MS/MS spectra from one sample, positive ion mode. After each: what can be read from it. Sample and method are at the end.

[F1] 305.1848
    180.102 <100> <C10H14NO2+>
    164.071 <13> <C9H10NO2+>
    126.091 <10> <C7H12NO+>
    181.105 <8>
    124.076 <7> <C7H10NO+>
    182.081 <6> <C9H12NO3+>
    138.091 <5> <C8H12NO+>
    83.086 <4>
    120.081 <3>
ID: Composition C17H25N2O3+; not identified further. May be an in-source fragment. Retention time: 4.3 min.

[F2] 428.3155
    136.076 <100> <C8H10NO+>
    428.316 <99> <precursor>
    410.305 <52> <C27H40NO2+>
    273.221 <32> <C19H29O+>
    138.091 <25> <C8H12NO+>
    180.102 <22> <C10H14NO2+>
    161.133 <21> <C12H17+>
    255.210 <16> <C19H27+>
    134.096 <10> <C9H12N+>
    126.091 <8> <C7H12NO+>
    83.086 <6> <C6H11+>
    303.134 <6>
    411.309 <6>
    303.170 <5>
    147.117 <5> <C11H15+>
    168.102 <5> <C9H14NO2+>
    159.117 <4> <C12H15+>
    202.084 <4>
    95.086 <4>
    55.055 <3>
    274.225 <3>
ID: Composition C27H42NO3+; not identified further. Class: Steroids and steroid derivatives. Retention time: 4.2 min.

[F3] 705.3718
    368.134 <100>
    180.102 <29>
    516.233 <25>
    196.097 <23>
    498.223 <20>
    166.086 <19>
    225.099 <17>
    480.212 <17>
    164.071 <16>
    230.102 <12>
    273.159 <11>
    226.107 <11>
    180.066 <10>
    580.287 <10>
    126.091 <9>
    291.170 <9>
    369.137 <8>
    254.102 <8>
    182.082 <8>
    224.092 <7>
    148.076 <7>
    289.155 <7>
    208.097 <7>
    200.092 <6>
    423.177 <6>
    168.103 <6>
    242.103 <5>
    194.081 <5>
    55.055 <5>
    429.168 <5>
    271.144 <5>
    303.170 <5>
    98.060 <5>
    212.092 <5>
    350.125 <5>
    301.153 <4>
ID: Unassigned. Retention time: 4.2 min.

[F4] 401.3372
    401.337 <100> <precursor>
    72.081 <50> <C4H10N+>
    366.300 <20> <C22H40NO3+>
    383.328 <18> <C22H43N2O3+>
    365.317 <11> <C22H41N2O2+>
    348.290 <10> <C22H38NO2+>
    95.086 <8> <C7H11+>
    73.065 <8> <C4H9O+>
    126.091 <7> <C7H12NO+>
    384.310 <6> <C22H42NO4+>
    83.086 <6> <C6H11+>
    267.232 <6> <C17H31O2+>
    109.101 <6> <C8H13+>
    81.070 <6> <C6H9+>
    55.055 <5> <C4H7+>
    242.175 <4> <C13H24NO3+>
    67.055 <4> <C5H7+>
    98.060 <4> <C5H8NO+>
    121.101 <3> <C9H13+>
    119.086 <3> <C9H11+>
    70.065 <3> <C4H8N+>
    367.304 <3>
    69.070 <2> <C5H9+>
    259.202 <2> <C13H27N2O3+>
    93.070 <2> <C7H9+>
    107.086 <2> <C8H11+>
    241.192 <2> <C13H25N2O2+>
    123.117 <2> <C9H15+>
    226.181 <2>
    249.221 <2>
    173.117 <2>
    135.117 <2>
    89.107 <2>
    180.102 <2>
    155.106 <2>
ID: Ion C22H45N2O4+, likely [M+H]+ of C22H44N2O4; structure open. Retention time: 4.2 min.

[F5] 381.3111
    72.081 <100> <C4H10N+>
    89.107 <72> <C4H13N2+>
    363.301 <52> <C22H39N2O2+>
    126.092 <30> <C7H12NO+>
    180.101 <27> <C10H14NO2+>
    125.096 <27> <C8H13O+>
    166.086 <27> <C9H12NO2+>
    83.085 <26> <C6H11+>
    81.070 <22> <C6H9+>
    95.086 <19> <C7H11+>
    346.276 <18> <C22H36NO2+>
    381.313 <17> <precursor>
    55.055 <16> <C4H7+>
    222.113 <16>
    93.070 <14> <C7H9+>
    107.086 <14> <C8H11+>
    69.070 <13> <C5H9+>
    159.117 <13> <C12H15+>
    133.101 <13> <C10H13+>
    305.184 <12>
    84.081 <10> <C5H10N+>
    67.055 <8> <C5H7+>
    168.102 <7> <C9H14NO2+>
    98.060 <7> <C5H8NO+>
    131.086 <7> <C10H11+>
    124.076 <7> <C7H10NO+>
    85.065 <7> <C5H9O+>
    341.186 <7>
    109.101 <7> <C8H13+>
    148.075 <6> <C9H10NO+>
    145.101 <6> <C11H13+>
    257.191 <6>
    229.195 <6>
    147.117 <6> <C11H15+>
    327.231 <6>
    364.307 <6>
ID: Ion C22H41N2O3+, likely [M+H]+ of C22H40N2O3; structure open. Retention time: 4.2 min.

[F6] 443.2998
    59.050 <100> <C3H7O+>
    99.080 <47> <C6H11O+>
    81.070 <45> <C6H9+>
    117.091 <36> <C6H13O2+>
    301.153 <32>
    85.065 <28> <C5H9O+>
    180.102 <28>
    83.086 <25> <C6H11+>
    126.092 <22>
    95.086 <17> <C7H11+>
    175.134 <14>
    121.101 <12> <C9H13+>
    119.085 <12> <C9H11+>
    150.091 <11>
    107.086 <11> <C8H11+>
    168.102 <11>
    55.055 <11> <C4H7+>
    79.054 <9> <C6H7+>
    93.070 <9> <C7H9+>
    353.247 <9> <C24H33O2+>
    133.101 <8> <C10H13+>
    371.258 <8> <C24H35O3+>
    131.085 <8> <C10H11+>
    161.132 <7> <C12H17+>
    185.132 <7> <C14H17+>
    159.117 <7> <C12H15+>
    57.034 <7> <C3H5O+>
    135.117 <7> <C10H15+>
    389.269 <7> <C24H37O4+>
    257.165 <6>
    67.055 <6> <C5H7+>
    147.117 <6> <C11H15+>
    105.070 <6> <C8H9+>
    109.101 <6> <C8H13+>
    275.173 <6>
    171.116 <6> <C13H15+>
ID: Composition C24H43O7+; not identified further. Retention time: 4.2 min.

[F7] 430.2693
    180.102 <100> <C10H14NO2+>
    305.185 <22> <C17H25N2O3+>
    168.102 <20> <C9H14NO2+>
    126.091 <11> <C7H12NO+>
    136.076 <10> <C8H10NO+>
    166.086 <9> <C9H12NO2+>
    138.091 <8> <C8H12NO+>
    287.176 <8> <C17H23N2O2+>
    83.086 <8> <C6H11+>
    430.271 <7> <precursor>
    181.105 <7>
    245.165 <6> <C15H21N2O+>
    55.055 <5> <C4H7+>
    412.318 <5>
    100.076 <5> <C5H10NO+>
    161.133 <5> <C12H17+>
    162.091 <5> <C10H12NO+>
    411.309 <4>
    108.081 <4> <C7H10N+>
    293.185 <4> <C16H25N2O3+>
    150.091 <4>
    273.221 <4>
    137.079 <4>
    255.211 <3>
    138.055 <3>
    242.154 <3>
ID: Composition C24H36N3O4+; not identified further. Retention time: 4.2 min.

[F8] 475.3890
    475.389 <100> <precursor>
    180.102 <53> <C10H14NO2+>
    458.362 <45> <C29H48NO3+>
    86.096 <23> <C5H12N+>
    126.092 <13> <C7H12NO+>
    181.106 <12>
    168.102 <10> <C9H14NO2+>
    83.086 <10> <C6H11+>
    112.076 <9> <C6H10NO+>
    103.123 <8> <C5H15N2+>
    55.055 <6> <C4H7+>
    89.060 <6>
    121.101 <5> <C9H13+>
    166.086 <5> <C9H12NO2+>
    84.081 <5> <C5H10N+>
    81.070 <5> <C6H9+>
    95.085 <4> <C7H11+>
    107.085 <4> <C8H11+>
    133.086 <4>
    145.101 <4> <C11H13+>
    108.081 <4> <C7H10N+>
    109.101 <4> <C8H13+>
    293.185 <3> <C16H25N2O3+>
    119.085 <3> <C9H11+>
    147.117 <3> <C11H15+>
    135.117 <3> <C10H15+>
    99.080 <3> <C6H11O+>
    93.070 <3> <C7H9+>
    105.070 <3> <C8H9+>
    150.091 <3> <C9H12NO+>
    140.107 <2>
    70.065 <2>
    161.133 <2>
    124.075 <2>
    215.180 <2>
ID: Tentative composition C29H51N2O3+. Retention time: 4.1 min.

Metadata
Sample origin: Homo sapiens
Acquired on: Q Exactive
Material: stool
Method: C18 RP UHPLC positive, Q Exactive
Treatment: stored dry (no buffer)
Data set: Neurogerm Core buffer-stored samples.
Tags: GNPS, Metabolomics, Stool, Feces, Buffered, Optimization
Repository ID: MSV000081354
